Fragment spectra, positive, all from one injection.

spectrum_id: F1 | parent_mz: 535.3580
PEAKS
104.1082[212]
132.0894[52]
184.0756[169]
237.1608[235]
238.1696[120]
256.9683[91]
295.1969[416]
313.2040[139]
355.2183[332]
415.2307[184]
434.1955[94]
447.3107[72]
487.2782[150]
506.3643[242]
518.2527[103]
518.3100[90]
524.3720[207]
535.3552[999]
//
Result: No confident match or formula. tR 139 s.

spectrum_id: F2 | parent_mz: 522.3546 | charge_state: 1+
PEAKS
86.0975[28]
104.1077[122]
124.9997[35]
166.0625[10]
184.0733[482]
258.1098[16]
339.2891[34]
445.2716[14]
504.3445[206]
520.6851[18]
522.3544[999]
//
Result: Lipid: LPC 18:1 (C26H52NO7P, [M+H]+). tR 109 s.
Peak assignments: 86.0975 = C5H12N+ | 104.1077 = C5H14NO+ | 124.9997 = C2H6O4P+ | 184.0733 = C5H15NO4P+ | 339.2891 = C21H39O3+ | 504.3445 = C26H51NO6P+ | 522.3544 = precursor

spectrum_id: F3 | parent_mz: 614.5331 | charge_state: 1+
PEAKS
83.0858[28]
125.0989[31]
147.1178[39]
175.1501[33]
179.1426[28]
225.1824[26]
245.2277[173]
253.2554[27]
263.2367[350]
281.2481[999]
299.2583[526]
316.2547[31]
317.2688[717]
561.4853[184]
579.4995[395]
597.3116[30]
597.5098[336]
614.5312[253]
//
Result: The ion is C36H72NO6+. Estimated probability 0.95. tR 179 s.
Peak assignments: 245.2277 = C18H29+ | 263.2367 = C18H31O+ | 281.2481 = C18H33O2+ | 299.2583 = C18H35O3+ | 317.2688 = C18H37O4+ | 561.4853 = C36H65O4+ | 579.4995 = C36H67O5+ | 597.5098 = C36H69O6+ | 614.5312 = precursor

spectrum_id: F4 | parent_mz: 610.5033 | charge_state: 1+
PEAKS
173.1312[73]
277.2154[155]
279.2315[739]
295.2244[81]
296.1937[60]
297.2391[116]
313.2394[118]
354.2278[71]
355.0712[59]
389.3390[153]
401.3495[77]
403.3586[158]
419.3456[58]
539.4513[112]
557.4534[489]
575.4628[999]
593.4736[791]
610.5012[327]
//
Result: Likely formula C36H64O6 ([M+NH4]+, ion C36H68NO6+). Estimated probability 0.96. tR 136 s.
Peak assignments: 173.1312 = C13H17+ | 277.2154 = C18H29O2+ | 279.2315 = C18H31O2+ | 313.2394 = C21H31NO+• | 354.2278 = C19H32NO5+ | 389.3390 = C26H45O2+ | 403.3586 = C27H47O2+ | 557.4534 = C36H61O4+ | 575.4628 = C36H63O5+ | 593.4736 = C36H65O6+ | 610.5012 = precursor

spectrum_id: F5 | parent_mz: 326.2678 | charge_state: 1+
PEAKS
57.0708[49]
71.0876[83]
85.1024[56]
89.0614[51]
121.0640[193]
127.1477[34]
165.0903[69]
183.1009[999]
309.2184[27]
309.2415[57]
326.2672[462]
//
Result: Likely formula C19H32O3 ([M+NH4]+, ion C19H36NO3+). Estimated probability 0.96. tR 101 s.
Candidates for C19H32O3 [M+NH4]+, with the chance of each: 2-[2-[4-(2-methyloctan-2-yl)phenoxy]ethoxy]ethanol, CCCCCCC(C)(C)c1ccc(OCCOCCO)cc1, p=13% | 2-[2-[4-(3,6-dimethylheptan-3-yl)phenoxy]ethoxy]ethanol, CCC(C)(CCC(C)C)c1ccc(OCCOCCO)cc1, p=5% | 2-[2-(4-nonan-2-ylphenoxy)ethoxy]ethanol, CCCCCCCC(C)c1ccc(OCCOCCO)cc1, p=4% | other, p=78%
Peak assignments: 57.0708 = C4H9+ | 121.0640 = C8H9O+ | 165.0903 = C10H13O2+ | 183.1009 = C10H15O3+ | 309.2415 = C19H33O3+ | 326.2672 = precursor

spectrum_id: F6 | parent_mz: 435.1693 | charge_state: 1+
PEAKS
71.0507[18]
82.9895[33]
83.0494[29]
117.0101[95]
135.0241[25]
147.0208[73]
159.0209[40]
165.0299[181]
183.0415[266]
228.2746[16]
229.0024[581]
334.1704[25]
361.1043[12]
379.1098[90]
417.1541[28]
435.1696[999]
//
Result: Likely formula C19H32O7P2 ([M+H]+, ion C19H33O7P2+). Estimated probability 0.95. tR 111 s.
Candidates for C19H32O7P2 [M+H]+, with the chance of each: CC(C)(C)c1ccc(OP2OCC(CO)(COP(O)O)CO2)c(C(C)(C)C)c1 (in silico), p=20% | other, p=80%
Peak assignments: 82.9895 = H4O3P+ | 83.0494 = C5H7O+ | 147.0208 = C5H8O3P+ | 159.0209 = C6H8O3P+ | 229.0024 = C5H11O6P2+ | 435.1696 = precursor

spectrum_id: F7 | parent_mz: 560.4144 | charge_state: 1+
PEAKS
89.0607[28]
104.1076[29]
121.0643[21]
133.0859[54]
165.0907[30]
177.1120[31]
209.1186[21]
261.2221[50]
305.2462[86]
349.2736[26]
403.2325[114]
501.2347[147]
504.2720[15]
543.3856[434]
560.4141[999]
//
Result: Likely formula C30H54O8 ([M+NH4]+, ion C30H58NO8+). Estimated probability 0.95. tR 102 s.
Candidates for C30H54O8 [M+NH4]+, with the chance of each: CCCCCCCCCCc1ccc(OCCOCCOCCOCCOCCOCCOCCO)cc1 (in silico), p=11% | CCCCCCCC(C)(C)c1ccc(OCCOCCOCCOCCOCCOCCOCCO)cc1 (in silico), p=4% | other, p=85%
Peak assignments: 121.0643 = C8H9O+ | 165.0907 = C10H13O2+ | 261.2221 = C18H29O+ | 305.2462 = C20H33O2+ | 403.2325 = C20H35O8+ | 543.3856 = C30H55O8+ | 560.4141 = precursor

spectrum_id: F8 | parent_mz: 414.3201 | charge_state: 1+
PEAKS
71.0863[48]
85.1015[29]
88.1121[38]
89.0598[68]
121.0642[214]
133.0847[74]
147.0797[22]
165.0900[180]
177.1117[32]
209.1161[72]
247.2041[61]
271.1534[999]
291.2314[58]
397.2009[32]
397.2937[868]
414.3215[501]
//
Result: The ion is C23H44NO5+. Estimated probability 1.00. tR 91 s.
Peak assignments: 71.0863 = C5H11+ | 121.0642 = C8H9O+ | 165.0900 = C10H13O2+ | 209.1161 = C12H17O3+ | 271.1534 = C14H23O5+ | 397.2937 = C23H41O5+ | 414.3215 = precursor

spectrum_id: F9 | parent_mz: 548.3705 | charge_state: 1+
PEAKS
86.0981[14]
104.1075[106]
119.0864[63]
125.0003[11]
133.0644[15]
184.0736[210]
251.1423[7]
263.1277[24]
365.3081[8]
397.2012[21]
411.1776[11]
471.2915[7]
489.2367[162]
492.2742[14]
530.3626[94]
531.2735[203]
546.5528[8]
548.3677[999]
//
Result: LPC 20:2, C28H54NO7P, [M+H]+; lysophosphatidylcholine by its class-specific fragments. tR 119 s.
Peak assignments: 104.1075 = C5H14NO+ | 119.0864 = C9H11+ | 125.0003 = C2H6O4P+ | 133.0644 = C9H9O+ | 184.0736 = C5H15NO4P+ | 263.1277 = C15H19O4+ | 530.3626 = C28H53NO6P+ | 548.3677 = precursor

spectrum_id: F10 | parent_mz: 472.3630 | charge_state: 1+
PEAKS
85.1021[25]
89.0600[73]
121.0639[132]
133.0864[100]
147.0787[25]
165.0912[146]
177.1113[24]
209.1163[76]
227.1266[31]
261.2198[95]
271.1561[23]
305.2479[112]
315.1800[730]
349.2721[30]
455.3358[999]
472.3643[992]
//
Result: Likely formula C26H46O6 ([M+NH4]+, ion C26H50NO6+). Estimated probability 0.98. tR 108 s.
Peak assignments: 121.0639 = C8H9O+ | 165.0912 = C10H13O2+ | 209.1163 = C12H17O3+ | 315.1800 = C16H27O6+ | 455.3358 = C26H47O6+ | 472.3643 = precursor

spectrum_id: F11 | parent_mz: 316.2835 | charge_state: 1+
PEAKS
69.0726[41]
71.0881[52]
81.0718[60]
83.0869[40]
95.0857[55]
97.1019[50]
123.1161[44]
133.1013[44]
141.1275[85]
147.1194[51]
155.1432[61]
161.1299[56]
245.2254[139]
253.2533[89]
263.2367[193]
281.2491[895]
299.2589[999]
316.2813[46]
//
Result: Likely formula C18H34O3 ([M+NH4]+, ion C18H38NO3+). Estimated probability 0.98. tR 65 s.
Candidates for C18H34O3 [M+NH4]+, with the chance of each: 10-Oxooctadecanoic acid, CCCCCCCCC(=O)CCCCCCCCC(=O)O, p=19% | FA 18:1+1O, CCCCCCCCC1OC1CCCCCCCC(=O)O, p=13% | 9-Oxooctadecanoic acid, CCCCCCCCCC(=O)CCCCCCCC(=O)O, p=10% | 8-oxo-octadecanoic acid, CCCCCCCCCCC(=O)CCCCCCC(=O)O, p=3% | 12-Oxooctadecanoic acid, CCCCCCC(=O)CCCCCCCCCCC(=O)O, p=3% | other, p=52%
Peak assignments: 95.0857 = C7H11+ | 97.1019 = C7H13+ | 123.1161 = C9H15+ | 133.1013 = C10H13+ | 141.1275 = C9H17O+ | 155.1432 = C10H19O+ | 245.2254 = C18H29+ | 253.2533 = C17H33O+ | 263.2367 = C18H31O+ | 281.2491 = C18H33O2+ | 299.2589 = C18H35O3+ | 316.2813 = precursor

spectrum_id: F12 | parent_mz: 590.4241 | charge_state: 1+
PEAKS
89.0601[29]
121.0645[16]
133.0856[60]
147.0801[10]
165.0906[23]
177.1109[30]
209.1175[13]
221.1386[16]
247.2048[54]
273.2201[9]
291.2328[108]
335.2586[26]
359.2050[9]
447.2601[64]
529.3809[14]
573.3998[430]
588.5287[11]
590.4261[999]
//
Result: Likely formula C31H56O9 ([M+NH4]+, ion C31H60NO9+). Estimated probability 0.95. tR 92 s.
Candidates for C31H56O9 [M+NH4]+, with the chance of each: CCCCCCCCCc1ccc(OCCOCCOCCOCCOCCOCCOCCOCCO)cc1, p=43% | CCCCCCC(C)(C)c1ccc(OCCOCCOCCOCCOCCOCCOCCOCCO)cc1, p=11% | CCCCC(CCCC)c1ccc(OCCOCCOCCOCCOCCOCCOCCOCCO)cc1, p=4% | CCC(C)CCC(CC)c1ccc(OCCOCCOCCOCCOCCOCCOCCOCCO)cc1, p=4% | other, p=38%
Peak assignments: 165.0906 = C10H13O2+ | 247.2048 = C17H27O+ | 291.2328 = C19H31O2+ | 447.2601 = C22H39O9+ | 573.3998 = C31H57O9+ | 590.4261 = precursor

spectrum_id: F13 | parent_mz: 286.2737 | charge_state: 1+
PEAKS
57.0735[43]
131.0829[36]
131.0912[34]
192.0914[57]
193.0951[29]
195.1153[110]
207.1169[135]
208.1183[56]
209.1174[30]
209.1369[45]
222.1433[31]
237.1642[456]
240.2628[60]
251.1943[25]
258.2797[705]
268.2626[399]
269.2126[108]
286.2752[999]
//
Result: The ion is C17H36NO2+. Estimated probability 0.96. tR 121 s.
Peak assignments: 258.2797 = C16H36NO+ | 268.2626 = C17H34NO+ | 286.2752 = precursor

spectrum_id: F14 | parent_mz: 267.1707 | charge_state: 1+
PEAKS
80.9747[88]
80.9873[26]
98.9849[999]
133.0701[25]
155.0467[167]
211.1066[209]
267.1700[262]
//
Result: [M+H]+ of C12H27O4P: Tributyl phosphate, CCCCOP(=O)(OCCCC)OCCCC. Likely class: Organic phosphoric acids and derivatives. Estimated probability 0.92. tR 71 s.
Candidates for C12H27O4P [M+H]+, with the chance of each: Tributyl phosphate, CCCCOP(=O)(OCCCC)OCCCC, p=92% | other, p=8%
Peak assignments: 80.9747 = H2O3P+ | 98.9849 = H4O4P+ | 155.0467 = C4H12O4P+ | 267.1700 = precursor

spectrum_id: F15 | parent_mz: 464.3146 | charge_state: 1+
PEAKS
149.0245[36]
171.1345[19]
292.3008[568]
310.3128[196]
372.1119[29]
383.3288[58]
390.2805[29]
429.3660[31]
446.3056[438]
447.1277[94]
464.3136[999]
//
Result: Lipid LPE O-18:2 (C23H46NO6P, [M+H]+); chains and positions are not fixed. Estimated probability 0.93. tR 135 s.
Peak assignments: 292.3008 = C20H38N+ | 446.3056 = C23H45NO5P+ | 464.3136 = precursor

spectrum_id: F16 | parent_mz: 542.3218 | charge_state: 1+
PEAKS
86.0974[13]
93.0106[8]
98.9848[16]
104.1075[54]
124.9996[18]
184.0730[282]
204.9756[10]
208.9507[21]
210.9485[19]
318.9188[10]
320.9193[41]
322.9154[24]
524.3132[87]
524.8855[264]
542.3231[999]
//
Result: LPC 20:5, C28H48NO7P, [M+H]+; lysophosphatidylcholine by its class-specific fragments. tR 62 s.
Peak assignments: 86.0974 = C5H12N+ | 98.9848 = H4O4P+ | 104.1075 = C5H14NO+ | 124.9996 = C2H6O4P+ | 184.0730 = C5H15NO4P+ | 524.3132 = C28H47NO6P+ | 542.3231 = precursor

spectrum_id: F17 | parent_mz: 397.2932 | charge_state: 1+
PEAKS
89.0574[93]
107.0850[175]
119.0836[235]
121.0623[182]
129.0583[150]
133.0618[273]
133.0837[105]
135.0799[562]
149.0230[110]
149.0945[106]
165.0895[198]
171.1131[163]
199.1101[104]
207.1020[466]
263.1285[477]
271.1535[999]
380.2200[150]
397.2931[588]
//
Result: The ion is C23H41O5+. This ion alone may not settle the call. Estimated probability 0.95. tR 91 s.
Peak assignments: 107.0850 = C8H11+ | 135.0799 = C9H11O+ | 149.0230 = C8H5O3+ | 207.1020 = C12H15O3+ | 271.1535 = C14H23O5+ | 397.2931 = precursor

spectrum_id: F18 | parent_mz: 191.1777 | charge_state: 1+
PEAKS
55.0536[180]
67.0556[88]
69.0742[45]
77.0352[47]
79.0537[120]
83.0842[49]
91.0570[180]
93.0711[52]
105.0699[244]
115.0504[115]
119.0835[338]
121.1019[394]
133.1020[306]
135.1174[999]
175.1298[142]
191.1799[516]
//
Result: The ion is C14H23+. Estimated probability 1.00. tR 52 s.
Peak assignments: 55.0536 = C4H7+ | 79.0537 = C6H7+ | 105.0699 = C8H9+ | 121.1019 = C9H13+ | 133.1020 = C10H13+ | 135.1174 = C10H15+ | 191.1799 = precursor

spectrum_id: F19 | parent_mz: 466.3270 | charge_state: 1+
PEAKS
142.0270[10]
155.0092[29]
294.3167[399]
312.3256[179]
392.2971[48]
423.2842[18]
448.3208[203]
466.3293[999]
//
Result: Likely formula C23H48NO6P ([M+H]+, ion C23H49NO6P+). Estimated probability 0.98. tR 175 s.
Peak assignments: 155.0092 = C3H8O5P+ | 294.3167 = C20H40N+ | 312.3256 = C20H42NO+ | 423.2842 = C21H44O6P+ | 448.3208 = C23H47NO5P+ | 466.3293 = precursor

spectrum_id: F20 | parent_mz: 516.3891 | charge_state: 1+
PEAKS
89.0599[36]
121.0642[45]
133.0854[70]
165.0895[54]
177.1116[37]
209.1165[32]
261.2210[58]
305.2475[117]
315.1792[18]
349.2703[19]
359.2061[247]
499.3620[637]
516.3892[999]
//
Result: Likely formula C28H50O7 ([M+NH4]+, ion C28H54NO7+). Estimated probability 0.97. tR 104 s.
Candidates for C28H50O7 [M+NH4]+, with the chance of each: CCCCCCCCCCc1ccc(OCCOCCOCCOCCOCCOCCO)cc1, p=20% | other, p=80%
Peak assignments: 121.0642 = C8H9O+ | 209.1165 = C12H17O3+ | 261.2210 = C18H29O+ | 359.2061 = C18H31O7+ | 499.3620 = C28H51O7+ | 516.3892 = precursor

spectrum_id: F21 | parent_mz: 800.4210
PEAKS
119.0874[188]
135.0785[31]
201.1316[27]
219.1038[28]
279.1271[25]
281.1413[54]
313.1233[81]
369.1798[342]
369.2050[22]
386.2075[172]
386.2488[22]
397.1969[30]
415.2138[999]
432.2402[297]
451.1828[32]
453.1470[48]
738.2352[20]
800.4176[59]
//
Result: No annotation. tR 51 s.

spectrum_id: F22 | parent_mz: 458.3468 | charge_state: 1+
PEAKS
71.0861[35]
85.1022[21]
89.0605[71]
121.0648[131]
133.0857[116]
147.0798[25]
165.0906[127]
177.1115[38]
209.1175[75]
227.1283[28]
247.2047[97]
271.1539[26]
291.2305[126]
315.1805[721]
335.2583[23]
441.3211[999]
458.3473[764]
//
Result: Likely formula C25H44O6 ([M+NH4]+, ion C25H48NO6+). Estimated probability 0.99. tR 88 s.
Candidates for C25H44O6 [M+NH4]+, with the chance of each: CCCCCCC(C)(C)c1ccc(OCCOCCOCCOCCOCCO)cc1, p=50% | CCCCCCCCCc1ccc(OCCOCCOCCOCCOCCO)cc1, p=6% | CCC(C)CCC(CC)c1ccc(OCCOCCOCCOCCOCCO)cc1, p=4% | CCCCCC(C)(CC)c1ccc(OCCOCCOCCOCCOCCO)cc1, p=4% | other, p=36%
Peak assignments: 121.0648 = C8H9O+ | 165.0906 = C10H13O2+ | 209.1175 = C12H17O3+ | 247.2047 = C17H27O+ | 315.1805 = C16H27O6+ | 441.3211 = C25H45O6+ | 458.3473 = precursor

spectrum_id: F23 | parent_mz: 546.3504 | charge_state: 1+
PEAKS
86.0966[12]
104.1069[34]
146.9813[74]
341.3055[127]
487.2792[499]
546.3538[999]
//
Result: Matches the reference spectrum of LPC 18:0: C26H54NO7P, ion [M+Na]+. tR 137 s.
Peak assignments: 104.1069 = C5H14NO+ | 146.9813 = C2H5NaO4P+ | 341.3055 = C21H41O3+ | 487.2792 = C23H45NaO7P+ | 546.3538 = precursor

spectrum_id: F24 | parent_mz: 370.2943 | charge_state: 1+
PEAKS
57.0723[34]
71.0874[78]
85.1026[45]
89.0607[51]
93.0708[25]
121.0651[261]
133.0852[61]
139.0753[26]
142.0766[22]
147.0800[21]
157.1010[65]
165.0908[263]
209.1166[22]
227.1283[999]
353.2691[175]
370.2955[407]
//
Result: Likely formula C21H36O4 ([M+NH4]+, ion C21H40NO4+). Estimated probability 0.98. tR 96 s.
Candidates for C21H36O4 [M+NH4]+, with the chance of each: CCCCCCC(C)(C)c1ccc(OCCOCCOCCO)cc1, p=38% | other, p=62%
Peak assignments: 121.0651 = C8H9O+ | 157.1010 = C12H13+ | 165.0908 = C10H13O2+ | 227.1283 = C12H19O4+ | 353.2691 = C21H37O4+ | 370.2955 = precursor

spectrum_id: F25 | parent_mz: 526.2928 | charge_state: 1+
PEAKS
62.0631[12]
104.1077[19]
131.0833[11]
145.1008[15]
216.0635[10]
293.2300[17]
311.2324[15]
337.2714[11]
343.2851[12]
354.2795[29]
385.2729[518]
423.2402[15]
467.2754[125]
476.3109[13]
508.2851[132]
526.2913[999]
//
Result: Level 3: LPE 22:6 | C27H44NO7P | [M+H]+. tR 77 s.
Peak assignments: 354.2795 = C24H36NO+ | 385.2729 = C25H37O3+ | 508.2851 = C27H43NO6P+ | 526.2913 = precursor

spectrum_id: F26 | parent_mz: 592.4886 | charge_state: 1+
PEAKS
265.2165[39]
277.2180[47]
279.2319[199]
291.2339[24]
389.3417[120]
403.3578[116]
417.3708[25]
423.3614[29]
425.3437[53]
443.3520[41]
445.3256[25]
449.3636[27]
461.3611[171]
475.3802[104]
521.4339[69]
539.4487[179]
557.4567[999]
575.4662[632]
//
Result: Likely formula C36H62O5 ([M+NH4]+, ion C36H66NO5+). Estimated probability 0.92. tR 152 s.
Peak assignments: 279.2319 = C18H31O2+ | 389.3417 = C26H45O2+ | 403.3578 = C27H47O2+ | 461.3611 = C29H49O4+ | 521.4339 = C36H57O2+ | 539.4487 = C36H59O3+ | 557.4567 = C36H61O4+ | 575.4662 = C36H63O5+

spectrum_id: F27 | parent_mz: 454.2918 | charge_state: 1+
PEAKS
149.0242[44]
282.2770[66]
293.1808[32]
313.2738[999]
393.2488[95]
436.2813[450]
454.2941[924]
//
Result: Fragments are those of a lysophosphatidylethanolamine. Mass fits LPE 16:0, C21H44NO7P, as [M+H]+. Branching and the place of the chain on the backbone are not determined. tR 104 s.
Peak assignments: 149.0242 = C8H5O3+ | 313.2738 = C19H37O3+ | 436.2813 = C21H43NO6P+ | 454.2941 = precursor

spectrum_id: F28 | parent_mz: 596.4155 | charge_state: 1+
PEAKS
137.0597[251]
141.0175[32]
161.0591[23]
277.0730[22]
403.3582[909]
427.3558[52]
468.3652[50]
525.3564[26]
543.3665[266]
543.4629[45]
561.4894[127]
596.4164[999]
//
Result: Likely formula C33H54O8 ([M+NH4]+, ion C33H58NO8+). Estimated probability 0.96. tR 171 s.
Peak assignments: 137.0597 = C8H9O2+ | 403.3582 = C27H47O2+ | 427.3558 = C29H47O2+ | 468.3652 = C27H50NO5+ | 543.3665 = C33H51O6+ | 596.4164 = precursor

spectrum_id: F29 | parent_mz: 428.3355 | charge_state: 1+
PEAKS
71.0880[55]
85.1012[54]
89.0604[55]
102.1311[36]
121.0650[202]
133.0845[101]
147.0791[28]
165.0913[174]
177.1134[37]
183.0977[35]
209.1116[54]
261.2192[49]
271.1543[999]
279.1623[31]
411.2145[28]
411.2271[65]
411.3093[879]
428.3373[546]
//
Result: Likely formula C24H42O5 ([M+NH4]+, ion C24H46NO5+). Estimated probability 0.99. tR 111 s.
Peak assignments: 85.1012 = C6H13+ | 121.0650 = C8H9O+ | 165.0913 = C10H13O2+ | 271.1543 = C14H23O5+ | 411.3093 = C24H43O5+ | 428.3373 = precursor

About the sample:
Organism: Homo sapiens
Material: plasma
Clinical group: control
Study: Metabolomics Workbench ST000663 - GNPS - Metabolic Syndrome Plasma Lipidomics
